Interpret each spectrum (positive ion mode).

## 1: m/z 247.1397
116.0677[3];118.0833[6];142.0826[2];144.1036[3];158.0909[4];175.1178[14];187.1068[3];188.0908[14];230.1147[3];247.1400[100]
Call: Ion C9H19N4O4+, likely [M+H]+ of C9H18N4O4; structure open. Class: Carboxylic acids and derivatives. RT = 19 s.
Ranked candidates for C9H18N4O4 [M+H]+: CC(O)C(=O)NC(CCCNC(=N)N)C(=O)O (in silico): 0.19 | other: 0.81
Assigned peaks: 158.0909: C6H12N3O2+ | 175.1178: C6H15N4O2+ | 187.1068: C8H15N2O3+ | 188.0908: C8H14NO4+ | 230.1147: C9H16N3O4+ | 247.1400: C9H19N4O4+ (precursor)

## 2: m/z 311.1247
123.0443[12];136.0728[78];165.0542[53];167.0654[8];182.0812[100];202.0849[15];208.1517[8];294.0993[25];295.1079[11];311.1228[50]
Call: Tentative: Glutamyltyrosine (C14H18N2O6, [M+H]+), NC(CCC(O)=NC(Cc1ccc(O)cc1)C(=O)O)C(=O)O, or a close isomer. RT = 48 s.
Assigned peaks: 123.0443: C7H7O2+ | 165.0542: C9H9O3+ | 182.0812: C9H12NO3+ | 202.0849: C12H12NO2+ | 311.1228: C14H19N2O6+ (precursor)

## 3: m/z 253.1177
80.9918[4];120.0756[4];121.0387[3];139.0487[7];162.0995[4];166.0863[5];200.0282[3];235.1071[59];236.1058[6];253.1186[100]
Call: Ion C12H17N2O4+, likely [M+H]+ of C12H16N2O4; structure open. RT = 69 s.
Assigned peaks: 121.0387: C6H5N2O+ | 139.0487: C6H7N2O2+ | 166.0863: C9H12NO2+ | 235.1071: C12H15N2O3+ | 253.1186: C12H17N2O4+ (precursor)

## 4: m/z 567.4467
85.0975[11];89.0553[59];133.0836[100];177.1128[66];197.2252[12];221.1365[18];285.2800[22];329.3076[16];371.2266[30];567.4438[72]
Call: Ion C30H63O9+, likely [M+H]+ of C30H62O9; structure open. RT = 317 s.
Ranked candidates for C30H62O9 [M+H]+: CCCCCCCCCCCCCCOCCOCCOCCOCCOCCOCCOCCOCCO: 0.49 | other: 0.51
Assigned peaks: 133.0836: C6H13O3+ | 177.1128: C8H17O4+ | 197.2252: C14H29+ | 221.1365: C10H21O5+ | 285.2800: C18H37O2+ | 371.2266: C16H35O9+ | 567.4438: C30H63O9+ (precursor)

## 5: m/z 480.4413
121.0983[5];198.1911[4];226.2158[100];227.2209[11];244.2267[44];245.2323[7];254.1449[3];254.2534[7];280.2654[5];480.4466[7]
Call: Composition C30H58NO3+; not identified further. RT = 399 s.
Assigned peaks: 226.2158: C14H28NO+ | 244.2267: C14H30NO2+

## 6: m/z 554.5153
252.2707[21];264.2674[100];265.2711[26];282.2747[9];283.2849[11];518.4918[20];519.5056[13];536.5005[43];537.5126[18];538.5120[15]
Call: Ion C34H68NO4+, likely [M+H]+ of C34H67NO4; structure open. Class: Organooxygen compounds. RT = 414 s.
Assigned peaks: 264.2674: C18H34N+ | 518.4918: C34H64NO2+ | 536.5005: C34H66NO3+

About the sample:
Organism or sample type: Homo sapiens
Instrument: maXis
Study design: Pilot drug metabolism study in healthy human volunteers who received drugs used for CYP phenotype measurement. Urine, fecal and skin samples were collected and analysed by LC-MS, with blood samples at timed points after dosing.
Material: skin
Clinical group: healthy
Data set: DrugMetabolism
Tags: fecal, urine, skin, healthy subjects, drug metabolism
